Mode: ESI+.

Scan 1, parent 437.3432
437.341   100 = C30H45O2+ precursor, 329.246   21 = C22H33O2+, 121.101   9, 135.117   8, 419.332   7 = C30H43O+ (H2O lost), 163.149   6, 161.133   5, 351.269   5 = C25H35O+ (C5H10O lost), 159.115   4, 233.154   4 = C15H21O2+, 95.085   4 = C7H11+, 123.116   4, 311.236   4 = C22H31O+, 109.101   4 = C8H13+
Result: The ion is C30H45O2+. Elutes at 12.4 min.

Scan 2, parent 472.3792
455.351   100 = C30H47O3+ (NH3 lost), 437.341   84 = C30H45O2+ (H2O + NH3 lost), 243.173   25, 421.345   24, 329.248   21 = C22H33O2+, 456.354   19, 438.344   18, 249.149   17 = C15H21O3+, 472.376   16 = C30H50NO3+ precursor, 231.137   16, 191.178   15, 351.266   15, 159.118   12 = C12H15+, 427.355   11 = C29H47O2+ (CH3NO lost)
Result: The ion is C30H50NO3+. Elutes at 12.4 min.

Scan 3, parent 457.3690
457.367   100 = C30H49O3+ precursor, 439.356   66 = C30H47O2+ (H2O lost), 329.247   32 = C22H33O2+, 441.371   27, 440.361   19, 177.163   15 = C13H21+, 423.360   12, 163.148   12, 123.117   12, 109.101   11 = C8H13+, 147.116   11, 189.163   10 = C14H21+, 135.117   10, 121.101   9
Result: Likely formula C30H48O3 ([M+H]+, ion C30H49O3+). Elutes at 12.5 min.
Ranked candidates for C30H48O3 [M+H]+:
- 0.28 Bryonolic acid, CC1(C(=O)O)CCC2(C)CCC3(C)C4=C(CCC3(C)C2C1)C1(C)CCC(O)C(C)(C)C1CC4
- 0.17 Trametenolic acid, CC(C)=CCCC(C(=O)O)C1CCC2(C)C3=C(CCC12C)C1(C)CCC(O)C(C)(C)C1CC3
- 0.15 Masticadienolic acid, CC(=CCCC(C)C1CCC2(C)C3=CCC4C(C)(C)C(O)CCC4(C)C3CCC12C)C(=O)O
- 0.40 none of these

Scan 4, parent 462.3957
462.394   100 = C29H52NO3+ precursor, 445.368   83 = C29H49O3+ (NH3 lost), 427.356   37 = C29H47O2+ (H2O + NH3 lost), 446.370   19, 409.346   18 = C29H45O+ (2 H2O + NH3 lost), 428.360   8, 207.173   6 = C14H23O+, 177.163   6 = C13H21+, 426.378   5, 444.389   5, 189.163   5 = C14H21+, 203.179   5 = C15H23+, 221.190   4 = C15H25O+, 109.101   3 = C8H13+
Result: The ion is C29H52NO3+. Elutes at 12.5 min.

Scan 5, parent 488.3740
471.346   100 = C30H47O4+ (NH3 lost), 488.371   29 = C30H50NO4+ precursor, 307.189   23 = C18H27O4+, 472.349   22, 453.338   17 = C30H45O3+ (H2O + NH3 lost), 205.195   14 = C15H25+, 237.111   13 = C13H17O4+, 219.210   12 = C16H27+, 251.127   11 = C14H19O4+, 109.101   9 = C8H13+, 293.176   7 = C17H25O4+, 470.370   7, 279.159   7 = C16H23O4+, 185.118   6 = C10H17O3+
Result: The ion is C30H50NO4+. Elutes at 12.5 min.

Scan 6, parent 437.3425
437.340   100 = C30H45O2+ precursor, 329.248   52 = C22H33O2+, 121.101   19, 419.331   17 = C30H43O+ (H2O lost), 173.132   14 = C13H17+, 311.235   13, 135.116   12, 161.133   11, 109.100   11 = C8H13+, 147.118   10, 317.246   10 = C21H33O2+, 123.117   9, 159.116   9 = C12H15+, 187.149   9 = C14H19+
Result: The ion is C30H45O2+. Elutes at 12.6 min.

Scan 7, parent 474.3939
439.356   100 = C30H47O2+ (H2O + NH3 lost), 457.366   86 = C30H49O3+ (NH3 lost), 423.361   33, 456.354   24, 440.360   23, 458.369   16, 109.100   15 = C8H13+, 191.180   13 = C14H23+, 171.102   13 = C9H15O3+, 205.196   13 = C15H25+, 205.158   12 = C14H21O+, 421.344   10, 330.252   9, 121.101   9
Result: The ion is C30H52NO3+. Elutes at 12.6 min.

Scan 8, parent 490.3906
473.363   100 = C30H49O4+ (NH3 lost), 427.357   66 = C29H47O2+ (CH5NO2 lost), 455.354   35 = C30H47O3+ (H2O + NH3 lost), 474.364   18, 171.101   15 = C9H15O3+, 428.360   12, 441.373   12, 205.194   11 = C15H25+, 456.356   8, 490.388   7 = C30H52NO4+ precursor, 181.121   7, 421.346   7, 322.243   5, 95.086   5 = C7H11+
Result: The ion is C30H52NO4+. Elutes at 12.6 min.

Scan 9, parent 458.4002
441.372   100 = C30H49O2+ (NH3 lost), 423.362   98 = C30H47O+ (H2O + NH3 lost), 177.164   54 = C13H21+, 189.164   23 = C14H21+, 424.364   22, 442.376   21, 203.179   15 = C15H23+, 405.351   14 = C30H45+ (2 H2O + NH3 lost), 191.179   14 = C14H23+, 109.101   11 = C8H13+, 195.174   11 = C13H23O+, 217.195   11 = C16H25+, 95.086   8 = C7H11+, 149.132   8
Result: The ion is C30H52NO2+. Elutes at 12.6 min.

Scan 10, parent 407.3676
407.367   100 = C30H47+ precursor, 109.101   72 = C8H13+, 217.194   19 = C16H25+, 203.180   16 = C15H23+, 161.132   14, 191.177   14, 189.164   13 = C14H21+, 149.132   12, 201.163   11 = C15H21+, 95.085   9 = C7H11+, 163.148   9, 147.117   9, 175.149   9, 229.195   7 = C17H25+
Result: The ion is C30H47+. Elutes at 12.6 min.
Ranked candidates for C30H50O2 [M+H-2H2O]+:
- 0.13 Betulin, C=C(C)C1CCC2(CO)CCC3(C)C(CCC4C5(C)CCC(O)C(C)(C)C5CCC43C)C12
- 0.87 none of these

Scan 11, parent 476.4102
441.372   100 = C30H49O2+ (H2O + NH3 lost), 459.383   68 = C30H51O3+ (NH3 lost), 423.362   23 = C30H47O+ (2 H2O + NH3 lost), 442.374   22, 460.386   12, 476.409   11 = C30H54NO3+ precursor, 440.359   9, 109.101   8 = C8H13+, 458.370   8, 191.179   7 = C14H23+, 217.194   7 = C16H25+, 205.194   7 = C15H25+, 425.376   7, 161.132   5
Result: The ion is C30H54NO3+. Elutes at 12.7 min.

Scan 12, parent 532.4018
439.320   100 = C29H43O3+ (C3H11NO2 lost), 481.367   87, 497.361   51 = C32H49O4+ (H2O + NH3 lost), 514.388   43 = C32H52NO4+ (H2O lost), 379.298   41, 371.257   40 = C24H35O3+, 255.210   29 = C19H27+, 187.148   26 = C14H19+, 455.352   25 = C30H47O3+ (C2H7NO2 lost), 381.279   23, 109.100   22, 421.340   20, 421.313   20, 361.287   20
Result: The ion is C32H54NO5+. Elutes at 12.7 min.

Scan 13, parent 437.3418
437.340   100 = C30H45O2+ precursor, 419.330   18 = C30H43O+ (H2O lost), 233.154   7 = C15H21O2+, 340.274   5 = C24H36O+•, 339.268   5 = C24H35O+ (C6H10O lost), 201.164   4 = C15H21+, 177.162   4, 420.336   4, 205.158   4 = C14H21O+, 191.180   3 = C14H23+, 147.117   3, 109.103   3, 203.180   3 = C15H23+, 95.085   3 = C7H11+
Result: The ion is C30H45O2+. Elutes at 12.7 min.

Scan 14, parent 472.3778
455.350   100 = C30H47O3+ (NH3 lost), 437.341   69 = C30H45O2+ (H2O + NH3 lost), 472.373   29 = C30H50NO3+ precursor, 419.329   18 = C30H43O+ (2 H2O + NH3 lost), 456.354   18, 438.344   16, 454.338   15, 191.179   7 = C14H23+, 109.102   6 = C8H13+, 121.101   6, 205.196   6, 391.333   5, 235.205   5 = C16H27O+, 409.348   4 = C29H45O+ (CH5NO2 lost)
Result: Likely formula C30H46O3 ([M+NH4]+, ion C30H50NO3+). Elutes at 12.7 min.

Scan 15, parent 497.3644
437.341   100 = C30H45O2+ (C2H4O2 lost), 463.377   58, 497.361   37 = C32H49O4+ precursor, 438.342   18, 445.367   12, 479.351   10 = C32H47O3+ (H2O lost), 439.323   10 = C29H43O3+ (C3H6O lost), 419.331   9 = C30H43O+ (C2H6O3 lost), 201.162   3, 439.359   3, 231.173   3, 255.213   3, 219.173   2, 177.092   2
Result: The ion is C32H49O4+. Elutes at 12.7 min.

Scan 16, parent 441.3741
441.372   100 = C30H49O2+ precursor, 423.361   24 = C30H47O+ (H2O lost), 177.164   13 = C13H21+, 425.377   12, 205.194   9 = C15H25+, 109.101   8 = C8H13+, 189.163   6 = C14H21+, 191.179   6 = C14H23+, 424.364   5, 203.178   5, 405.349   5 = C30H45+ (2 H2O lost), 95.086   5 = C7H11+, 135.116   4, 217.195   4 = C16H25+
Result: The ion is C30H49O2+. Elutes at 12.7 min.

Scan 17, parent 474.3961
457.367   100 = C30H49O3+ (NH3 lost), 439.357   61 = C30H47O2+ (H2O + NH3 lost), 474.395   24 = C30H52NO3+ precursor, 458.370   18, 440.360   14, 205.195   13 = C15H25+, 109.101   10 = C8H13+, 327.304   9 = C24H39+, 369.314   9 = C26H41O+, 177.164   9 = C13H21+, 163.148   8, 421.346   8 = C30H45O+ (2 H2O + NH3 lost), 393.351   7 = C29H45+ (CH7NO3 lost), 179.179   7 = C13H23+
Result: Likely formula C30H48O3 ([M+NH4]+, ion C30H52NO3+). Elutes at 12.8 min.

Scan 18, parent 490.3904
473.362   100 = C30H49O4+ (NH3 lost), 455.351   86 = C30H47O3+ (H2O + NH3 lost), 205.195   84 = C15H25+, 490.389   70 = C30H52NO4+ precursor, 429.336   37 = C28H45O3+ (C2H7NO lost), 474.367   23, 219.210   21 = C16H27+, 291.195   20 = C18H27O3+, 109.101   20 = C8H13+, 249.148   16 = C15H21O3+, 456.353   15, 123.116   15, 221.151   14, 233.226   13 = C17H29+
Result: The ion is C30H52NO4+. Elutes at 12.8 min.

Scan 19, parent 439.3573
439.357   100 = C30H47O2+ precursor, 421.348   19 = C30H45O+ (H2O lost), 135.081   8 = C9H11O+, 422.348   5, 189.163   5 = C14H21+, 147.116   4, 203.180   4 = C15H23+, 109.102   4 = C8H13+, 201.162   4, 137.134   4, 121.101   4, 217.193   4, 133.100   3, 205.157   3
Result: The ion is C30H47O2+. May be an in-source fragment of scan 17. Elutes at 12.8 min.

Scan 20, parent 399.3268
399.325   100 = C27H43O2+ precursor, 205.158   67 = C14H21O+, 175.148   45, 381.315   43 = C27H41O+ (H2O lost), 161.132   27, 163.148   16, 219.175   15 = C15H23O+, 193.159   14 = C13H21O+, 149.133   12, 382.318   12, 159.117   10 = C12H15+, 189.165   9, 207.174   9 = C14H23O+, 133.101   9
Result: The ion is C27H43O2+. Elutes at 12.8 min.

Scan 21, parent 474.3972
457.369   100 = C30H49O3+ (NH3 lost), 439.358   63 = C30H47O2+ (H2O + NH3 lost), 177.163   28 = C13H21+, 458.371   16, 440.361   13, 189.164   11 = C14H21+, 195.174   10 = C13H23O+, 203.179   8 = C15H23+, 474.392   6 = C30H52NO3+ precursor, 191.180   5 = C14H23+, 109.101   5 = C8H13+, 95.085   4 = C7H11+, 221.190   4, 149.132   4
Result: Likely formula C30H48O3 ([M+NH4]+, ion C30H52NO3+). Elutes at 12.8 min.

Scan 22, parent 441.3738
441.372   100 = C30H49O2+ precursor, 423.361   35 = C30H47O+ (H2O lost), 177.163   9 = C13H21+, 203.179   9 = C15H23+, 217.194   8 = C16H25+, 424.364   8, 163.148   8, 109.101   7 = C8H13+, 189.164   7 = C14H21+, 207.173   7, 175.149   6, 201.164   6 = C15H21+, 95.086   6 = C7H11+, 191.179   6 = C14H23+
Result: The ion is C30H49O2+. Elutes at 12.8 min.

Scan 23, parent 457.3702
439.357   100 = C30H47O2+ (H2O lost), 457.367   92 = C30H49O3+ precursor, 177.164   59 = C13H21+, 441.372   32, 440.361   26, 189.164   23 = C14H21+, 423.361   22, 329.247   22 = C22H33O2+, 203.179   20 = C15H23+, 191.179   13 = C14H23+, 163.148   12, 95.085   11 = C7H11+, 135.116   10, 147.117   10
Result: The ion is C30H49O3+. Elutes at 12.8 min.

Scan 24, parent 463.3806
427.357   100 = C29H47O2+ (2 H2O lost), 445.367   45 = C29H49O3+ (H2O lost), 399.361   32 = C28H47O+ (CH2O2 + H2O lost), 428.359   24, 409.345   22 = C29H45O+ (3 H2O lost), 381.351   16 = C28H45+ (CH6O4 lost), 446.369   11, 400.364   6, 287.199   5, 410.350   5, 123.117   3, 205.124   3, 463.378   3 = C29H51O4+ precursor, 382.353   3
Result: The ion is C29H51O4+. Elutes at 13.0 min.

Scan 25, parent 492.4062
457.366   100 = C30H49O3+ (H2O + NH3 lost), 492.402   77 = C30H54NO4+ precursor, 475.381   42, 439.354   23, 458.370   22, 428.359   12, 429.367   9, 440.355   9, 456.352   8, 109.101   7 = C8H13+, 474.366   7, 219.178   7, 121.101   6, 441.368   6
Result: Likely formula C30H50O4 ([M+NH4]+, ion C30H54NO4+). Elutes at 13.0 min.

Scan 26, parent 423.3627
423.361   100 = C30H47O+ precursor, 405.351   24 = C30H45+ (H2O lost), 193.159   22 = C13H21O+, 217.195   9 = C16H25+, 205.195   9 = C15H25+, 109.100   8 = C8H13+, 203.179   8 = C15H23+, 161.132   8, 201.162   7, 95.086   7 = C7H11+, 175.147   7, 179.144   7 = C12H19O+, 205.159   6 = C14H21O+, 406.354   5
Result: The ion is C30H47O+. Elutes at 13.1 min.

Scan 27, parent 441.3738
441.372   100 = C30H49O2+ precursor, 423.361   41 = C30H47O+ (H2O lost), 424.365   10, 191.179   9 = C14H23+, 405.352   8 = C30H45+ (2 H2O lost), 205.194   7 = C15H25+, 219.175   4 = C15H23O+, 235.168   4 = C15H23O2+, 109.101   4 = C8H13+, 203.177   4, 217.195   3 = C16H25+, 95.086   3 = C7H11+, 189.165   3, 233.190   3 = C16H25O+
Result: The ion is C30H49O2+. Likely class: Prenol lipids. Elutes at 13.1 min.

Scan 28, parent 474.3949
457.366   100 = C30H49O3+ (NH3 lost), 439.355   98 = C30H47O2+ (H2O + NH3 lost), 474.391   30 = C30H52NO3+ precursor, 440.358   22, 458.371   19, 221.153   19 = C14H21O2+, 421.345   17 = C30H45O+ (2 H2O + NH3 lost), 205.194   16 = C15H25+, 438.343   16, 456.354   16, 109.101   12 = C8H13+, 191.179   12 = C14H23+, 189.164   10 = C14H21+, 161.133   10
Result: The ion is C30H52NO3+. Elutes at 13.1 min.

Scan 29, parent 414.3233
111.044   100 = C6H7O2+, 151.075   73 = C9H11O2+, 109.065   57 = C7H9O+, 211.205   51 = C14H27O+, 414.325   36 = C23H44NO5+ precursor, 83.050   32 = C5H7O+, 228.232   27 = C14H30NO+, 81.071   18, 95.086   17 = C7H11+, 109.100   11 = C8H13+, 85.028   10 = C4H5O2+, 123.118   8, 169.084   8, 153.093   8
Result: The ion is C23H44NO5+. Elutes at 13.1 min.

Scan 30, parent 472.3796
455.352   100 = C30H47O3+ (NH3 lost), 437.341   78 = C30H45O2+ (H2O + NH3 lost), 205.195   25 = C15H25+, 419.330   23 = C30H43O+ (2 H2O + NH3 lost), 456.355   20, 438.344   19, 203.180   9 = C15H23+, 203.143   9 = C14H19O+, 233.152   9 = C15H21O2+, 454.337   7, 177.164   7 = C13H21+, 453.337   7, 191.180   6 = C14H23+, 229.157   6
Result: The ion is C30H50NO3+. Elutes at 13.1 min.

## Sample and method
Source given for the study: eudicotyledons
MS platform: Maxis II q-TOF
Study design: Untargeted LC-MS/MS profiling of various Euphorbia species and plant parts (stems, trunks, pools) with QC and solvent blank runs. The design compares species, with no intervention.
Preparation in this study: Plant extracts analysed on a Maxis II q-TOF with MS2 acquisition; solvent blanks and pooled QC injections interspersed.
Dataset: Various plant parts
Repository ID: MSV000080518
